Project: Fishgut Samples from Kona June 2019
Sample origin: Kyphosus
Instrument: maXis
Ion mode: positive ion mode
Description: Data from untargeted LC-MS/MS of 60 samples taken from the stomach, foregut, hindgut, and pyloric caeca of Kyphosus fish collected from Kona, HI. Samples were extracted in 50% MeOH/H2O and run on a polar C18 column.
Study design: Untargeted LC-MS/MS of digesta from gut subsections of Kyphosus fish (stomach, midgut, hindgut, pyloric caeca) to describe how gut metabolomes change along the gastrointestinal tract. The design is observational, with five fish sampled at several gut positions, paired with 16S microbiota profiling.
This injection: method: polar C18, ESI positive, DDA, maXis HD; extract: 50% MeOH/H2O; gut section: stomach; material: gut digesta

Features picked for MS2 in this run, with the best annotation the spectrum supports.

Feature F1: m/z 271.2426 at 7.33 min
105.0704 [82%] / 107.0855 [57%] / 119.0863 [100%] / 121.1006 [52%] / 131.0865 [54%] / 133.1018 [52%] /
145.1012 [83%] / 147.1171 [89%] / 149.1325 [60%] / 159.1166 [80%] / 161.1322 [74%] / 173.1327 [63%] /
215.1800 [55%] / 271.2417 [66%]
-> The ion is C20H31+. Estimated probability 1.00.

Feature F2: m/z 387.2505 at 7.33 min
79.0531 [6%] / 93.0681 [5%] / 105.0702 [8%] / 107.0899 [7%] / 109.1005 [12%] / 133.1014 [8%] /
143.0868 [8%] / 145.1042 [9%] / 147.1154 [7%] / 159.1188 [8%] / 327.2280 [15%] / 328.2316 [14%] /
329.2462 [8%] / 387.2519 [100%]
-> The ion is C22H36NaO4+. Estimated probability 0.93.

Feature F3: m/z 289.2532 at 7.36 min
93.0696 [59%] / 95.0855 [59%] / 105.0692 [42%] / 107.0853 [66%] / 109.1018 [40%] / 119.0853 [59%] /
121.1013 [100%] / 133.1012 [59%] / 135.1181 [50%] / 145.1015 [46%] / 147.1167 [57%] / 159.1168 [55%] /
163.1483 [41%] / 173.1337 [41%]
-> Peaks explained: 121.1013 C9H13+, 107.0853 C8H11+. The ion is C20H33O+. Estimated probability 1.00.

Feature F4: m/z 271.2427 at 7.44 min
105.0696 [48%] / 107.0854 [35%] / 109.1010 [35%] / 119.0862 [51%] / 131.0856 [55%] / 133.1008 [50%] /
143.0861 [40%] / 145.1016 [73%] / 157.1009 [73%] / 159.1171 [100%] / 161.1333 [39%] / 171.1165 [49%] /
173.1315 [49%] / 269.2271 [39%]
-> Fragments: 159.1171 C12H15+, 157.1009 C12H13+. The ion is C20H31+. Estimated probability 1.00.

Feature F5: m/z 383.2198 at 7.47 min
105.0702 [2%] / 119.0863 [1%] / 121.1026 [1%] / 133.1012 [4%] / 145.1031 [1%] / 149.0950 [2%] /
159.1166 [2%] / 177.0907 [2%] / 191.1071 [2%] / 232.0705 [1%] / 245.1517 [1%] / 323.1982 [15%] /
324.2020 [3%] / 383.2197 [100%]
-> C22H32NaO4+; most likely C22H32O4 as [M+Na]+. No structure assigned. Estimated probability 0.91.
Chance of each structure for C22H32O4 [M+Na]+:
  17% C=CC1(C)CC2=CCC3C(C)(C(=O)O)CCCC3(C)C2CC1OC(C)=O
  83% something else

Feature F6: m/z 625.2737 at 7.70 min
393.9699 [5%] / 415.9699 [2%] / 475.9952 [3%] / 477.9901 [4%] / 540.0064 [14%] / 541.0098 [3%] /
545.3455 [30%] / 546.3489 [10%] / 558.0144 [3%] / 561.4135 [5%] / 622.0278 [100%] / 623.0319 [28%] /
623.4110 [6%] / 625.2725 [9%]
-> Unassigned.

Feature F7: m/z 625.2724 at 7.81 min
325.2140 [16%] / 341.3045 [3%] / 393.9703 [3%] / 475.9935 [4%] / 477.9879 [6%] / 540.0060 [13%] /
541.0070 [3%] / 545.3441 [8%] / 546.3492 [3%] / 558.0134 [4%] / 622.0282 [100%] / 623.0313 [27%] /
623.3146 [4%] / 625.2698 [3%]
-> Unknown.

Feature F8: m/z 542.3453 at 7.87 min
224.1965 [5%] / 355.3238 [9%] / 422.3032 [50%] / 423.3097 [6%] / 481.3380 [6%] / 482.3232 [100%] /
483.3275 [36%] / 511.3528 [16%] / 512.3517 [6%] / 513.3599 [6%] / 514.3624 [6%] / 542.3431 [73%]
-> Fragments: 482.3232 C28H45NNaO4+, 422.3032 C26H41NNaO2+. C30H49NNaO6+; most likely C30H49NO6 as [M+Na]+. No structure assigned. Likely class: Steroids and steroid derivatives. Estimated probability 0.92.
